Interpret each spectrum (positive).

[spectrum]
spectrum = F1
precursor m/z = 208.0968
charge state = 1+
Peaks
{97.0526, 7}
{98.0605, 12} (C5H8NO+)
{107.0495, 26} (C7H7O+)
{127.0729, 14}
{139.0727, 30}
{148.0757, 29} (C9H10NO+ (C2H4O2 lost))
{149.0598, 100} (C9H9O2+ (C2H5NO lost))
{151.0727, 10}
{160.0757, 14} (C10H10NO+ (CH4O2 lost))
{162.0914, 20} (C10H12NO+ (CH2O2 lost))
{172.0757, 12} (C11H10NO+ (2 H2O lost))
{177.0783, 7}
{190.0863, 17} (C11H12NO2+ (H2O lost))
{208.0968, 43} (precursor)
ID: C11H14NO3+; most likely C11H13NO3 as [M+H]+. No structure assigned. (p = 0.98). RT 7.3 min.

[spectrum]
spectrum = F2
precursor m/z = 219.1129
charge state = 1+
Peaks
{80.0501, 5} (C5H6N+)
{106.0655, 16} (C7H8N+)
{110.0602, 2} (C6H8NO+)
{116.9720, 2}
{118.0656, 4} (C8H8N+)
{118.8805, 3}
{120.0810, 5} (C8H10N+ (C4H5NO2 lost))
{152.0704, 4} (C8H10NO2+ (C4H5N lost))
{173.1078, 4} (C11H13N2+ (CH2O2 lost))
{176.0950, 3} (C10H12N2O+•)
{195.8890, 4}
{201.0662, 2}
{201.1015, 11}
{219.1125, 100} (precursor)
ID: Composition C12H15N2O2+; not identified further. (p = 1.00). RT 7.3 min.

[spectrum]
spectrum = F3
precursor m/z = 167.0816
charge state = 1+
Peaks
{70.0658, 58} (C4H8N+ (C4H3NO2 lost))
{139.0866, 100} (C7H11N2O+ (CO lost))
{167.0815, 14} (precursor)
ID: Composition C8H11N2O2+; not identified further. (p = 0.99). RT 7.3 min.
Candidates for C8H10N2O2 [M+H]+, with the chance of each: C=C1NC(=O)C2CCCN2C1=O: 0.29; none of these: 0.71

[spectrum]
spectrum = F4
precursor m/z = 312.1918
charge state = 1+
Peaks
{70.0658, 100} (C4H8N+)
{72.0815, 7} (C4H10N+)
{116.0709, 30} (C5H10NO2+)
{162.0774, 29}
{169.1336, 73} (C9H17N2O+)
{179.0677, 10}
{180.0517, 7}
{180.0707, 12}
{180.0881, 16}
{181.0553, 9}
{197.1285, 39} (C10H17N2O2+)
{284.0921, 15}
{302.1018, 10}
{312.1943, 9} (precursor)
ID: C15H26N3O4+; most likely C15H25N3O4 as [M+H]+. No structure assigned. (p = 0.99). RT 7.3 min.
Candidates for C15H25N3O4 [M+H]+, with the chance of each: Pro-Val-Pro, CC(C)C(NC(=O)C1CCCN1)C(=O)N1CCCC1C(=O)O: 0.48; none of these: 0.52

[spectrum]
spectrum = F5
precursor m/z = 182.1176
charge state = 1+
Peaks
{94.0656, 9} (C6H8N+ (C4H8O2 lost))
{119.0858, 6} (C9H11+ (CH5NO2 lost))
{122.0603, 44} (C7H8NO+ (C3H8O lost))
{146.0965, 9} (C10H12N+ (2 H2O lost))
{147.0805, 7} (C10H11O+ (H2O + NH3 lost))
{164.1070, 100} (C10H14NO+ (H2O lost))
{182.1176, 38} (precursor)
ID: C10H16NO2+; most likely C10H15NO2 as [M+H]+. No structure assigned. (p = 0.87). RT 7.4 min.

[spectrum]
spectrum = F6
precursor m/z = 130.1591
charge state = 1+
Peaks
{70.0658, 2}
{72.0815, 1} (C4H10N+ (C4H10 lost))
{74.0243, 7}
{74.0971, 23} (C4H12N+ (C4H8 lost))
{84.0450, 10}
{84.0814, 2}
{97.0081, 1}
{112.0219, 2}
{130.1592, 100} (precursor)
ID: Composition C8H20N+; not identified further. (p = 1.00). RT 7.4 min.

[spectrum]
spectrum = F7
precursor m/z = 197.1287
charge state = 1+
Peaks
{86.0970, 6} (C5H12N+)
{113.0713, 4} (C5H9N2O+ (C5H8O lost))
{119.0606, 19} (C7H7N2+ (C3H10O2 lost))
{148.0631, 23}
{149.0710, 100} (C8H9N2O+ (C2H8O lost))
{165.0659, 50}
{166.0737, 15}
{169.1336, 8} (C9H17N2O+ (CO lost))
{197.1279, 7} (precursor)
ID: Composition C10H17N2O2+; not identified further. (p = 1.00). RT 7.4 min.

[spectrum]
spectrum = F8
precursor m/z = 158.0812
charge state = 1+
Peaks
{70.0658, 100} (C4H8N+ (C3H4O3 lost))
{97.0081, 5}
{98.0605, 5} (C5H8NO+ (C2H4O2 lost))
{98.9903, 4}
{112.0760, 62} (C6H10NO+ (CH2O2 lost))
{116.0709, 26} (C5H10NO2+ (C2H2O lost))
{125.0026, 9}
{130.0652, 39}
{140.0164, 8}
{140.0706, 5} (C7H10NO2+ (H2O lost))
{158.0815, 19} (precursor)
ID: Composition C7H12NO3+; not identified further. Class: Carboxylic acids and derivatives. (p = 1.00). RT 7.5 min.

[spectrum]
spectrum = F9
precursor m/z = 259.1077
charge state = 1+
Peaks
{70.0658, 18} (C4H8N+)
{83.0497, 17} (C5H7O+)
{84.0814, 9} (C5H10N+)
{86.0970, 9}
{88.0399, 14} (C3H6NO2+)
{111.0444, 46} (C6H7O2+)
{120.0811, 11} (C8H10N+)
{130.0653, 21} (C9H8N+)
{131.0605, 39} (C8H7N2+)
{144.0808, 67} (C10H10N+)
{149.0710, 28} (C8H9N2O+)
{170.0601, 22} (C11H8NO+ (C3H7NO2 lost))
{241.0969, 25} (C14H13N2O2+ (H2O lost))
{259.1086, 100} (precursor)
ID: C14H15N2O3+; most likely C14H14N2O3 as [M+H]+. No structure assigned. (p = 0.81). RT 7.5 min.

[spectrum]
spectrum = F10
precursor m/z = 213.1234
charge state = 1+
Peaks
{70.0658, 9} (C4H8N+)
{80.0501, 4} (C5H6N+)
{122.0840, 5}
{123.0919, 30} (C7H11N2+ (C3H6O3 lost))
{135.0917, 55} (C8H11N2+ (C2H6O3 lost))
{139.0866, 6} (C7H11N2O+ (C3H6O2 lost))
{147.0916, 8} (C9H11N2+ (CH6O3 lost))
{149.1074, 37} (C9H13N2+ (CH2O2 + H2O lost))
{151.0866, 9} (C8H11N2O+ (C2H6O2 lost))
{159.0917, 6} (C10H11N2+ (3 H2O lost))
{165.1022, 6} (C9H13N2O+ (CH4O2 lost))
{177.1022, 61} (C10H13N2O+ (2 H2O lost))
{195.1128, 36} (C10H15N2O2+ (H2O lost))
{213.1233, 100} (precursor)
ID: C10H17N2O3+; most likely C10H16N2O3 as [M+H]+. No structure assigned. Class: Diazines. (p = 0.97). RT 7.5 min.
Candidates for C10H16N2O3 [M+H]+, with the chance of each: Cc1cnc(C)c(CC(O)C(O)CO)n1 (in silico): 0.08; 4-(5,6-dimethylpyrazin-2-yl)butane-1,2,3-triol, Cc1ncc(CC(O)C(O)CO)nc1C: 0.07; Cc1cnc(CC(O)C(O)CO)c(C)n1 (in silico): 0.04; none of these: 0.81

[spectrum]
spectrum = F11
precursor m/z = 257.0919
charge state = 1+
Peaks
{81.0705, 6} (C6H9+)
{86.0969, 6}
{98.0968, 4}
{102.0917, 21}
{123.1170, 9}
{163.0865, 9}
{163.9765, 6}
{193.0760, 27} (C13H9N2+ (CH2O2 + H2O lost))
{193.1383, 7}
{202.1071, 5}
{221.0709, 100} (C14H9N2O+ (2 H2O lost))
{239.0812, 9} (C14H11N2O2+ (H2O lost))
{257.0918, 90} (precursor)
ID: Ion formula probably C14H13N2O3+. (p = 0.65). RT 7.6 min.

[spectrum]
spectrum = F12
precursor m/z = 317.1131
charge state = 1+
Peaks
{72.0815, 6} (C4H10N+)
{102.0918, 42}
{103.0950, 18}
{123.1170, 6}
{124.1203, 6}
{185.0708, 8} (C11H9N2O+)
{197.0710, 17} (C12H9N2O+)
{209.0710, 11} (C13H9N2O+)
{211.0866, 17} (C13H11N2O+)
{227.0815, 22} (C13H11N2O2+ (C3H6O3 lost))
{239.0815, 11} (C14H11N2O2+ (C2H6O3 lost))
{253.0973, 7} (C15H13N2O2+ (CH2O2 + H2O lost))
{299.1027, 100} (C16H15N2O4+ (H2O lost))
{317.1133, 36} (precursor)
ID: C16H17N2O5+; most likely C16H16N2O5 as [M+H]+. No structure assigned. (p = 0.79). RT 7.7 min.

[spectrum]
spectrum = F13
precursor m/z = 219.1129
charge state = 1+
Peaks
{72.0815, 5} (C4H10N+)
{102.0917, 7}
{106.0656, 6} (C7H8N+)
{118.0654, 9} (C8H8N+)
{145.0760, 20} (C9H9N2+ (C3H6O2 lost))
{146.0597, 7} (C9H8NO+ (C3H7NO lost))
{159.0917, 7} (C10H11N2+ (C2H4O2 lost))
{173.0709, 25} (C10H9N2O+ (C2H6O lost))
{173.1069, 5} (C11H13N2+ (CH2O2 lost))
{175.1227, 5} (C11H15N2+ (CO2 lost))
{201.0652, 11}
{201.1022, 34} (C12H13N2O+ (H2O lost))
{204.0891, 11} (C11H12N2O2+•)
{219.1122, 100} (precursor)
ID: Composition C12H15N2O2+; not identified further. (p = 0.99). RT 7.7 min.

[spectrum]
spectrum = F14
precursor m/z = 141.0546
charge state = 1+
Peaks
{81.0340, 37} (C5H5O+ (C2H4O2 lost))
{95.0496, 16} (C6H7O+ (CH2O2 lost))
{123.0442, 100} (C7H7O2+ (H2O lost))
{141.0546, 8} (precursor)
ID: C7H9O3+; most likely C7H8O3 as [M+H]+. No structure assigned. (p = 0.95). RT 7.7 min.

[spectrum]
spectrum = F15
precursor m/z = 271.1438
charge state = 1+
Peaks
{70.0658, 9} (C4H8N+)
{81.0705, 6} (C6H9+)
{84.0813, 4} (C5H10N+)
{102.0917, 4} (C5H12NO+)
{121.0651, 9} (C8H9O+)
{123.1170, 7} (C9H15+)
{133.0759, 5} (C8H9N2+)
{145.0495, 4}
{160.0712, 4}
{202.1070, 6}
{225.1387, 5} (C15H17N2+ (CH2O2 lost))
{253.0978, 7}
{253.1334, 30} (C16H17N2O+ (H2O lost))
{271.1440, 100} (precursor)
ID: C16H19N2O2+ fits the precursor and fragments; [M+H]+ of C16H18N2O2. Structure not assigned. RT 7.7 min.

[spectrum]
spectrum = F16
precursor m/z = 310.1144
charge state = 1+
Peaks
{70.0658, 8} (C4H8N+)
{97.0291, 4} (C5H5O2+)
{108.0448, 7} (C6H6NO+)
{121.0646, 5} (C8H9O+)
{126.0552, 28} (C6H8NO2+)
{136.0619, 100} (C5H6N5+)
{137.0663, 55}
{158.0603, 4} (C10H8NO+)
{175.0608, 4}
{176.0642, 5}
{191.1293, 6} (C10H15N4+)
{267.1338, 7}
ID: C12H16N5O5+; most likely C12H15N5O5 as [M+H]+. No structure assigned. Class: Purine nucleosides. (p = 0.95). RT 7.7 min.
Candidates for C12H15N5O5 [M+H]+, with the chance of each: CC(=O)OCC1OC(n2cnc3c(N)ncnc32)C(O)C1O: 0.20; CC(=O)Nc1ncnc2c1ncn2C1OC(CO)C(O)C1O: 0.10; none of these: 0.70

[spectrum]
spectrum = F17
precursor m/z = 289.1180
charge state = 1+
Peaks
{72.0815, 15} (C4H10N+)
{81.0705, 7} (C6H9+)
{86.0970, 13} (C5H12N+)
{87.1003, 7}
{102.0917, 8} (C5H12NO+)
{123.1170, 9}
{129.1024, 13}
{130.1060, 10}
{182.0839, 15} (C12H10N2+•)
{202.1074, 10}
{211.0866, 45} (C13H11N2O+ (C2H6O3 lost))
{241.0970, 9} (C14H13N2O2+ (CH4O2 lost))
{271.1078, 17} (C15H15N2O3+ (H2O lost))
{289.1186, 100} (precursor)
ID: C15H17N2O4+; most likely C15H16N2O4 as [M+H]+. No structure assigned. (p = 0.94). RT 7.7 min.

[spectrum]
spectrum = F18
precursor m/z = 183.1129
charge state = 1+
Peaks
{70.0658, 27} (C4H8N+)
{86.0970, 100} (C5H12N+ (C4H3NO2 lost))
{93.0704, 15} (C7H9+ (C2H6N2O2 lost))
{97.0653, 16} (C6H9O+ (C3H6N2O lost))
{107.0860, 13} (C8H11+ (CH4N2O2 lost))
{113.0600, 36} (C6H9O2+ (C3H6N2 lost))
{115.0869, 15} (C5H11N2O+ (C4H4O lost))
{121.1015, 17}
{125.0963, 24} (C8H13O+ (CH2N2O lost))
{139.1119, 19}
{157.0763, 14}
{157.1337, 14}
{167.0704, 19}
{167.1067, 25}
ID: Ion formula probably C9H15N2O2+. (p = 0.65). RT 7.7 min.

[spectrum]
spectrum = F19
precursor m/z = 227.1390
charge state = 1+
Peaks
{70.0658, 7} (C4H8N+)
{84.0450, 5} (C4H6NO+)
{86.0970, 16} (C5H12N+)
{116.0709, 7} (C5H10NO2+)
{125.0711, 7} (C6H9N2O+)
{135.0917, 5} (C8H11N2+ (C3H8O3 lost))
{137.1074, 31} (C8H13N2+ (C3H6O3 lost))
{149.1074, 30} (C9H13N2+ (C2H6O3 lost))
{161.1074, 6} (C10H13N2+ (CH6O3 lost))
{163.1230, 17} (C10H15N2+ (CH2O2 + H2O lost))
{181.1335, 7} (C10H17N2O+ (CH2O2 lost))
{191.1179, 32} (C11H15N2O+ (2 H2O lost))
{209.1284, 100} (C11H17N2O2+ (H2O lost))
{227.1385, 64} (precursor)
ID: C11H19N2O3+; most likely C11H18N2O3 as [M+H]+. No structure assigned. (p = 0.95). RT 7.8 min.
Candidates for C11H18N2O3 [M+H]+, with the chance of each: Cc1nc(C)c(CC(O)C(O)CO)nc1C (in silico): 0.12; none of these: 0.88

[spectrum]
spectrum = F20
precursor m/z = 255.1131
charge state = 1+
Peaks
{70.0658, 5} (C4H8N+)
{121.0650, 12} (C8H9O+)
{135.0553, 9} (C7H7N2O+)
{160.0754, 3} (C10H10NO+ (C5H5NO lost))
{169.0760, 4} (C11H9N2+ (C4H6O2 lost))
{177.0735, 5}
{195.0912, 5} (C13H11N2+ (C2H4O2 lost))
{206.0842, 4} (C14H10N2+•)
{207.0924, 3} (C14H11N2+ (CH4O2 lost))
{209.1080, 8} (C14H13N2+ (CH2O2 lost))
{219.0920, 20} (C15H11N2+ (2 H2O lost))
{227.0228, 3}
{237.1018, 25} (C15H13N2O+ (H2O lost))
{255.1121, 100} (precursor)
ID: Composition C15H15N2O2+; not identified further. (p = 0.99). RT 7.9 min.

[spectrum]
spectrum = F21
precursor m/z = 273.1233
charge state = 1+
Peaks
{91.0547, 4} (C7H7+)
{93.0704, 4} (C7H9+)
{103.0547, 7} (C8H7+)
{118.0528, 5}
{121.0650, 40} (C8H9O+)
{121.0760, 7} (C7H9N2+)
{135.0918, 7} (C8H11N2+)
{149.1074, 6} (C9H13N2+)
{153.1023, 11} (C8H13N2O+)
{182.0965, 5} (C13H12N+ (C2H5NO3 lost))
{209.1074, 71} (C14H13N2+ (CH2O2 + H2O lost))
{255.1128, 100} (C15H15N2O2+ (H2O lost))
{255.1489, 23}
{273.1237, 35} (precursor)
ID: C15H17N2O3+; most likely C15H16N2O3 as [M+H]+. No structure assigned. (p = 0.94). RT 8.0 min.

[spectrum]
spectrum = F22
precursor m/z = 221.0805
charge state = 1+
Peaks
{84.0814, 11}
{91.0547, 32} (C7H7+)
{95.0497, 33} (C6H7O+)
{105.0703, 15} (C8H9+)
{117.0701, 11} (C9H9+)
{119.0858, 28} (C9H11+)
{123.0443, 80} (C7H7O2+ (C5H6O2 lost))
{129.0700, 14} (C10H9+ (C2H4O4 lost))
{133.0650, 13} (C9H9O+ (C3H4O3 lost))
{147.0805, 58} (C10H11O+ (C2H2O3 lost))
{175.0752, 100} (C11H11O2+ (CH2O2 lost))
{203.0711, 25} (C12H11O3+ (H2O lost))
{203.1544, 40}
{221.0818, 61} (precursor)
ID: Precursor ion composition C12H13O4+; no structure assigned. RT 8.0 min.

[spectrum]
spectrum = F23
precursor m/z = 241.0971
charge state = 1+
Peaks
{181.0759, 24} (C12H9N2+ (C2H4O2 lost))
{195.0917, 18} (C13H11N2+ (CH2O2 lost))
{223.0865, 100} (C14H11N2O+ (H2O lost))
{241.0972, 90} (precursor)
ID: C14H13N2O2+; most likely C14H12N2O2 as [M+H]+. No structure assigned. (p = 0.83). RT 8.1 min.
Candidates for C14H12N2O2 [M+H]+, with the chance of each: O=C(O)CCc1nccc2c1[nH]c1ccccc12: 0.15; none of these: 0.85

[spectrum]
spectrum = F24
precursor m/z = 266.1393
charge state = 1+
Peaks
{107.0495, 44} (C7H7O+)
{119.0494, 7} (C8H7O+)
{121.0649, 6} (C8H9O+)
{133.0524, 8}
{134.0602, 9} (C8H8NO+)
{146.0602, 13} (C9H8NO+)
{163.1117, 9} (C11H15O+)
{167.0816, 10}
{192.0653, 5} (C10H10NO3+ (C4H10O lost))
{202.1227, 12} (C13H16NO+ (CH2O2 + H2O lost))
{220.1331, 100} (C13H18NO2+ (CH2O2 lost))
{248.0901, 7}
{248.1269, 6}
{249.1025, 7}
ID: Composition C14H20NO4+; not identified further. (p = 1.00). RT 8.1 min.

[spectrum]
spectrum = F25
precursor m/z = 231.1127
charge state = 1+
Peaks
{70.0659, 13} (C4H8N+)
{82.0659, 8} (C5H8N+)
{86.0970, 56}
{119.0606, 14} (C7H7N2+)
{120.0811, 100} (C8H10N+)
{121.0757, 9} (C7H9N2+)
{137.0234, 8}
{144.0806, 9} (C10H10N+ (C3H5NO2 lost))
{185.1073, 8} (C12H13N2+ (CH2O2 lost))
{187.0877, 11} (C11H11N2O+ (C2H4O lost))
{188.1070, 9} (C12H14NO+ (HNCO lost))
{215.0801, 13}
{215.1186, 10}
{215.1553, 9}
ID: Composition C13H15N2O2+; not identified further. (p = 0.90). RT 8.2 min.

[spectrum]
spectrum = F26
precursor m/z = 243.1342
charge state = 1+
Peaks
{72.0815, 11} (C4H10N+)
{84.0450, 52} (C4H6NO+)
{84.0814, 14} (C5H10N+)
{86.0970, 100} (C5H12N+)
{105.0704, 14} (C8H9+)
{121.0652, 13} (C8H9O+)
{125.0713, 35} (C6H9N2O+)
{129.0659, 12} (C5H9N2O2+)
{197.1084, 12}
{197.1284, 71} (C10H17N2O2+ (CH2O2 lost))
{201.1235, 11} (C9H17N2O3+ (C2H2O lost))
{211.1233, 50}
{225.1230, 26} (C11H17N2O3+ (H2O lost))
{225.1395, 40}
ID: C11H19N2O4+; most likely C11H18N2O4 as [M+H]+. No structure assigned. (p = 0.92). RT 8.2 min.

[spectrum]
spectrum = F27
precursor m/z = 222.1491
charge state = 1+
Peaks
{91.0547, 5} (C7H7+)
{93.0703, 6} (C7H9+)
{103.0547, 7} (C8H7+)
{107.0495, 5} (C7H7O+)
{120.0810, 50} (C8H10N+)
{121.0288, 6} (C7H5O2+)
{121.0650, 100} (C8H9O+)
{133.1013, 5} (C10H13+ (C3H7NO2 lost))
{138.0914, 5} (C8H12NO+ (C5H8O lost))
{166.0864, 6} (C9H12NO2+ (C4H8 lost))
{176.1434, 64} (C12H18N+ (CH2O2 lost))
{204.0655, 16}
{204.1017, 20}
{222.1481, 43} (precursor)
ID: Composition C13H20NO2+; not identified further. (p = 1.00). RT 8.3 min.

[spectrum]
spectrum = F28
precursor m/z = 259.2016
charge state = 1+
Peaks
{72.0815, 47} (C4H10N+)
{84.0450, 7} (C4H6NO+)
{86.0970, 100} (C5H12N+)
{91.0547, 6} (C7H7+)
{93.0704, 6} (C7H9+)
{120.0811, 18} (C8H10N+)
{121.0651, 52} (C8H9O+)
{139.1231, 36} (C8H15N2+)
{146.1176, 21} (C7H16NO2+)
{160.1333, 49} (C8H18NO2+ (C5H9NO lost))
{185.1651, 8} (C10H21N2O+ (C3H6O2 lost))
{188.0818, 7}
{232.0718, 8}
{241.0718, 6}
ID: C13H27N2O3+; most likely C13H26N2O3 as [M+H]+. No structure assigned. (p = 0.98). RT 8.3 min.

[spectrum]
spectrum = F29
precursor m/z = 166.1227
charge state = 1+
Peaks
{70.0658, 27} (C4H8N+ (C6H8O lost))
{80.0502, 29} (C5H6N+ (C5H10O lost))
{94.0655, 34} (C6H8N+ (C4H8O lost))
{98.0969, 23} (C6H12N+ (C4H4O lost))
{108.0448, 31} (C6H6NO+ (C4H10 lost))
{108.0810, 25} (C7H10N+ (C3H6O lost))
{122.0604, 46} (C7H8NO+ (C3H8 lost))
{122.0967, 73} (C8H12N+ (C2H4O lost))
{126.0552, 49}
{126.0915, 100} (C7H12NO+ (C3H4 lost))
{140.1069, 47} (C8H14NO+ (C2H2 lost))
{150.0548, 55}
{150.0914, 83} (C9H12NO+ (CH4 lost))
{150.1105, 48}
ID: Composition C10H16NO+; not identified further. (p = 0.98). RT 8.3 min.

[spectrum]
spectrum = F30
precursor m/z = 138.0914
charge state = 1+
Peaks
{74.0971, 8}
{82.0657, 8} (C5H8N+ (C3H4O lost))
{84.0813, 6} (C5H10N+ (C3H2O lost))
{94.0656, 21} (C6H8N+ (C2H4O lost))
{95.0496, 25} (C6H7O+ (C2H5N lost))
{96.0529, 6}
{112.0760, 100} (C6H10NO+ (C2H2 lost))
{113.0600, 8}
{116.9723, 20}
{122.0602, 11} (C7H8NO+ (CH4 lost))
ID: Composition C8H12NO+; not identified further. (p = 0.99). RT 8.3 min.

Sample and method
Mass spectrometer: Q Exactive
Preparation in this study: Agar plate cultures extracted with ethyl acetate, dried, redissolved in methanol; Vanquish UHPLC, C18 column, water/acetonitrile with formic acid gradient, Q Exactive Orbitrap, mixed polarity mode.
Sample metadata: medium: modified maltose-yeast extract-malt extract agar; run type: medium control
Data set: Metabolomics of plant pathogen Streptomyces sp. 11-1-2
